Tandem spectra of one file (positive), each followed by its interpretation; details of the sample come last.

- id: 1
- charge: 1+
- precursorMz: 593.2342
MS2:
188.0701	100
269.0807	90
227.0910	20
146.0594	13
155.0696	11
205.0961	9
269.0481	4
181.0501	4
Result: Unknown. tR 5.5 min.

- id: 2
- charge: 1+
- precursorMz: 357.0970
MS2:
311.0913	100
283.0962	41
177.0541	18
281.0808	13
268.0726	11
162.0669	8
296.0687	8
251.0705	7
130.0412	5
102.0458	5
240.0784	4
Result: Ion formula C19H17O7+; adduct and structure open. Estimated probability 1.00. tR 5.5 min.
Annotated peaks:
  177.0541 C10H9O3+
  251.0705 C16H11O3+
  268.0726 C16H12O4+•
  281.0808 C17H13O4+
  283.0962 C17H15O4+
  311.0913 C18H15O5+

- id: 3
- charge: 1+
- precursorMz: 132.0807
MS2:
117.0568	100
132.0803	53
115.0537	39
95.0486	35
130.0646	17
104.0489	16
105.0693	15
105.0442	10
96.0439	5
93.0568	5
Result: Ion formula C9H10N+; adduct and structure open. May be an in-source fragment. Estimated probability 1.00. tR 5.7 min.
Annotated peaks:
  104.0489 C7H6N+
  105.0693 C8H9+
  115.0537 C9H7+
  117.0568 C8H7N+•
  132.0803 precursor

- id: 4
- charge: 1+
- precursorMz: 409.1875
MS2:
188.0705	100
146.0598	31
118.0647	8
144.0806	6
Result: Ion formula C22H25N4O4+; adduct and structure open. Likely class: Indoles and derivatives. Estimated probability 0.99. tR 5.8 min.
Candidates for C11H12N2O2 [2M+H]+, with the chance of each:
  Tryptophan, NC(Cc1c[nH]c2ccccc12)C(=O)O: 30%
  none of these: 70%
Annotated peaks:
  118.0647 C8H8N+
  144.0806 C10H10N+
  146.0598 C9H8NO+
  188.0705 C11H10NO2+

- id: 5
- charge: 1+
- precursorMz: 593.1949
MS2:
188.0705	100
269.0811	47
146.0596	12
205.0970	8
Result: No confident match or formula. tR 5.8 min.

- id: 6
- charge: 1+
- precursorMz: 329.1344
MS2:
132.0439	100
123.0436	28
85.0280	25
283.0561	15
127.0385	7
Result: C14H21N2O7+; most likely C14H17NO7 as [M+NH4]+. No structure assigned. Estimated probability 0.99. tR 5.8 min.
Candidates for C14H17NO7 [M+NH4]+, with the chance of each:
  Dhurrin, N#CC(OC1OC(CO)C(O)C(O)C1O)c1ccc(O)cc1: 57%
  none of these: 43%
Annotated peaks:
  85.0280 C4H5O2+
  123.0436 C7H7O2+
  127.0385 C6H7O3+
  132.0439 C8H6NO+

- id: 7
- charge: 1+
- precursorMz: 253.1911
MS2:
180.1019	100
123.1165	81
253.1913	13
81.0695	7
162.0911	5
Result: C14H25N2O2+; most likely C14H24N2O2 as [M+H]+. No structure assigned. Estimated probability 0.93. tR 5.9 min.
Candidates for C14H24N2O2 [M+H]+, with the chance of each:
  CC1CC(=O)N(C2CC(C)(C)NC(C)(C)C2)C1=O: 34%
  1-(2,2,6,6-tetramethylpiperidin-4-yl)piperidine-2,6-dione, CC1(C)CC(N2C(=O)CCCC2=O)CC(C)(C)N1: 15%
  none of these: 51%
Annotated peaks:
  81.0695 C6H9+
  123.1165 C9H15+
  180.1019 C10H14NO2+
  253.1913 precursor

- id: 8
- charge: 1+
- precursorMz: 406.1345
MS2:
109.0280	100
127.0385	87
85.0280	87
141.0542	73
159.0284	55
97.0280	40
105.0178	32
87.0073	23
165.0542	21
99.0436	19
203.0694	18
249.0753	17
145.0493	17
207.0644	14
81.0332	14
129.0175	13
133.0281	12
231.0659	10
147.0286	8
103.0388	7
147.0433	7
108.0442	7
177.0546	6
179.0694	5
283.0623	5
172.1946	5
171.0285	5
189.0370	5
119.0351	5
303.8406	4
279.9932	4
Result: C16H24NO11+; most likely C16H20O11 as [M+NH4]+. No structure assigned. Estimated probability 0.97. tR 5.9 min.
Candidates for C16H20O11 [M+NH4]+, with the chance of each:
  COc1cc(OC2OC(COC(=O)CC(=O)O)C(O)C(O)C2O)ccc1O (in silico): 13%
  none of these: 87%
Annotated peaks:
  81.0332 C5H5O+
  85.0280 C4H5O2+
  87.0073 C3H3O3+
  97.0280 C5H5O2+
  99.0436 C5H7O2+
  103.0388 C4H7O3+
  105.0178 C3H5O4+
  109.0280 C6H5O2+
  127.0385 C6H7O3+
  129.0175 C5H5O4+
  133.0281 C8H5O2+
  141.0542 C7H9O3+
  145.0493 C6H9O4+
  147.0286 C5H7O5+
  147.0433 C9H7O2+
  159.0284 C6H7O5+
  165.0542 C9H9O3+
  171.0285 C7H7O5+
  177.0546 C10H9O3+
  179.0694 C10H11O3+
  203.0694 C12H11O3+
  207.0644 C11H11O4+
  249.0753 C13H13O5+
  279.9932 C7H6NO11+

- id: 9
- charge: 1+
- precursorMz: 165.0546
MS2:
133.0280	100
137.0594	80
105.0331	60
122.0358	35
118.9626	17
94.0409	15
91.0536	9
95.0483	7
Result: Ion formula C9H9O3+; adduct and structure open. Estimated probability 1.00. May be an in-source fragment of scan 8. tR 5.9 min.
Annotated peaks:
  91.0536 C7H7+
  94.0409 C6H6O+•
  95.0483 C6H7O+
  105.0331 C7H5O+
  122.0358 C7H6O2+•
  133.0280 C8H5O2+
  137.0594 C8H9O2+

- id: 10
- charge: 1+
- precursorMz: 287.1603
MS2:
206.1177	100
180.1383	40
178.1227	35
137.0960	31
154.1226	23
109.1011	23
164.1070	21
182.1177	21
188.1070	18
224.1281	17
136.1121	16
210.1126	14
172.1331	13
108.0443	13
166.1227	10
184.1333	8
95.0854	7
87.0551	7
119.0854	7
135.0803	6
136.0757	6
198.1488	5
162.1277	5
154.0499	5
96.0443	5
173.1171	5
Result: C13H23N2O5+; most likely C13H22N2O5 as [M+H]+. No structure assigned. Likely class: Carboxylic acids and derivatives. Estimated probability 0.94. tR 5.9 min.
Annotated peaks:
  87.0551 C3H7N2O+
  95.0854 C7H11+
  96.0443 C5H6NO+
  108.0443 C6H6NO+
  109.1011 C8H13+
  119.0854 C9H11+
  135.0803 C9H11O+
  136.0757 C8H10NO+
  136.1121 C9H14N+
  137.0960 C9H13O+
  154.0499 C7H8NO3+
  154.1226 C9H16NO+
  162.1277 C11H16N+
  164.1070 C10H14NO+
  166.1227 C10H16NO+
  172.1331 C9H18NO2+
  173.1171 C9H17O3+
  178.1227 C11H16NO+
  180.1383 C11H18NO+
  182.1177 C10H16NO2+
  184.1333 C10H18NO2+
  188.1070 C12H14NO+
  198.1488 C11H20NO2+
  206.1177 C12H16NO2+
  210.1126 C11H16NO3+
  224.1281 C12H18NO3+

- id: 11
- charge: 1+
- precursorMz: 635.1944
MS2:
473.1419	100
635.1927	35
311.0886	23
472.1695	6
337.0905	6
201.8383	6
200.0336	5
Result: Ion formula C28H36NaO15+; adduct and structure open. Estimated probability 0.99. tR 6.2 min.
Annotated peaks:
  311.0886 C16H16NaO5+
  337.0905 C16H17O8+
  473.1419 C24H25O10+
  635.1927 precursor

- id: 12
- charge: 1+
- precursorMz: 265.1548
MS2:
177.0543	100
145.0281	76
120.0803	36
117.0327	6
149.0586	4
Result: Best structure, with high confidence: Feruloylputrescine, COc1cc(C=CC(=O)NCCCCN)ccc1O (C14H20N2O3, [M+H]+). Likely class: Cinnamic acids and derivatives. Estimated probability 0.93. tR 6.3 min.
Candidates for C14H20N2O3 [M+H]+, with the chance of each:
  Feruloylputrescine, COc1cc(C=CC(=O)NCCCCN)ccc1O: 93%
  none of these: 7%
Annotated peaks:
  117.0327 C8H5O+
  120.0803 C8H10N+
  145.0281 C9H5O2+
  149.0586 C9H9O2+ (piece *C=Cc1ccc(O)c(OC)c1)
  177.0543 C10H9O3+ feruloyl acylium

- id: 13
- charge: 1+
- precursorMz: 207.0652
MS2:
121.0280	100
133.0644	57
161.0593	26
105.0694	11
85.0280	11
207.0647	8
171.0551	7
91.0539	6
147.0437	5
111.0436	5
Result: Ion formula C11H11O4+; adduct and structure open. Estimated probability 1.00. tR 6.5 min.
Annotated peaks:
  85.0280 C4H5O2+
  91.0539 C7H7+
  105.0694 C8H9+
  111.0436 C6H7O2+
  121.0280 C7H5O2+
  133.0644 C9H9O+
  147.0437 C9H7O2+
  161.0593 C10H9O2+
  207.0647 precursor

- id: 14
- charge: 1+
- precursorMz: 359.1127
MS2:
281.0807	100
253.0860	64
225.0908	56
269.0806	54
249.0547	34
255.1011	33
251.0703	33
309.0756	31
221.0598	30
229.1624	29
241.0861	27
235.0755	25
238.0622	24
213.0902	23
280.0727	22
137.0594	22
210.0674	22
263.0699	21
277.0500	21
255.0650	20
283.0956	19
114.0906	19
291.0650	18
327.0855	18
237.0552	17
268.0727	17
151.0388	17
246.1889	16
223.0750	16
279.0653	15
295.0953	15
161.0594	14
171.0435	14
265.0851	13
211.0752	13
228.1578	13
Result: C19H19O7+; most likely C19H18O7 as [M+H]+. No structure assigned. Estimated probability 0.96. tR 6.7 min.
Annotated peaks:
  137.0594 C8H9O2+
  151.0388 C8H7O3+
  161.0594 C10H9O2+
  171.0435 C11H7O2+
  210.0674 C14H10O2+•
  211.0752 C14H11O2+
  213.0902 C14H13O2+
  221.0598 C15H9O2+
  223.0750 C15H11O2+
  225.0908 C15H13O2+
  235.0755 C16H11O2+
  238.0622 C15H10O3+•
  241.0861 C15H13O3+
  249.0547 C16H9O3+
  251.0703 C16H11O3+
  253.0860 C16H13O3+
  255.0650 C15H11O4+
  255.1011 C16H15O3+
  263.0699 C17H11O3+
  265.0851 C17H13O3+
  268.0727 C16H12O4+•
  269.0806 C16H13O4+
  279.0653 C17H11O4+
  280.0727 C17H12O4+•
  281.0807 C17H13O4+
  283.0956 C17H15O4+
  291.0650 C18H11O4+
  295.0953 C18H15O4+
  309.0756 C18H13O5+
  327.0855 C18H15O6+

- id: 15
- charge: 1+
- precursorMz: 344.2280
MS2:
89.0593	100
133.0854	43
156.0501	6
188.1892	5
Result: Best structure, with high confidence: heptaethylene glycol, OCCOCCOCCOCCOCCOCCOCCO (C14H30O8, [M+NH4]+). Likely class: Organooxygen compounds. Estimated probability 0.96. tR 6.7 min.
Candidates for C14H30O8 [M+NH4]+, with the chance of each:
  heptaethylene glycol, OCCOCCOCCOCCOCCOCCOCCO: 96%
  none of these: 4%
Annotated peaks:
  89.0593 C4H9O2+ (piece *CCOCCO)
  133.0854 C6H13O3+ (piece *CCOCCOCCO)
  156.0501 C3H10NO6+

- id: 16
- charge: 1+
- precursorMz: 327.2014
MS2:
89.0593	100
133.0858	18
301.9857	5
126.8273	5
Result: Best structure, with high confidence: heptaethylene glycol, OCCOCCOCCOCCOCCOCCOCCO (C14H30O8, [M+H]+). Likely class: Organooxygen compounds. Estimated probability 0.97. tR 6.8 min.
Candidates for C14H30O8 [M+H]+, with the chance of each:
  heptaethylene glycol, OCCOCCOCCOCCOCCOCCOCCO: 97%
  none of these: 3%
Annotated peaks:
  89.0593 C4H9O2+ (piece *CCOCCO)
  133.0858 C6H13O3+ (piece *CCOCCOCCO)

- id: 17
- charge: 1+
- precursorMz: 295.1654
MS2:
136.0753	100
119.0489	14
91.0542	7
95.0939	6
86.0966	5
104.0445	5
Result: H-Tyr-Leu-OH, CC(C)CC(NC(=O)C(N)Cc1ccc(O)cc1)C(=O)O or a close isomer (C15H22N2O4, [M+H]+). Likely class: Carboxylic acids and derivatives. Estimated probability 0.94. tR 7.0 min.
Candidates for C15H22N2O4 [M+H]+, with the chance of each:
  H-Tyr-Leu-OH, CC(C)CC(NC(=O)C(N)Cc1ccc(O)cc1)C(=O)O: 32%
  H-Tyr-Ile-OH, CCC(C)C(NC(=O)C(N)Cc1ccc(O)cc1)C(=O)O: 9%
  none of these: 59%
Annotated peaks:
  86.0966 C5H12N+
  91.0542 C7H7+
  119.0489 C8H7O+
  136.0753 C8H10NO+

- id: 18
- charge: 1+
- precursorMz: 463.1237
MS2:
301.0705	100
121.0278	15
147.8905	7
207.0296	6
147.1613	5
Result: Ion formula C22H23O11+; adduct and structure open. Likely class: Flavonoids. Estimated probability 1.00. tR 7.1 min.
Annotated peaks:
  121.0278 C7H5O2+
  301.0705 C16H13O6+

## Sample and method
Organism: Sorghum bicolor
Instrument: Orbitrap Fusion
Study design: Sorghum root metabolomics in response to colonization by arbuscular mycorrhizal fungi. Two sorghum accessions were inoculated with different mycorrhizal species or a mixture, and compared with non-inoculated roots.
Sample: material: root; method: HSS T3 reversed-phase LC, positive ESI, Orbitrap Fusion; strain: accession PI56
Data set: Sorghum Root Metabolomics
MassIVE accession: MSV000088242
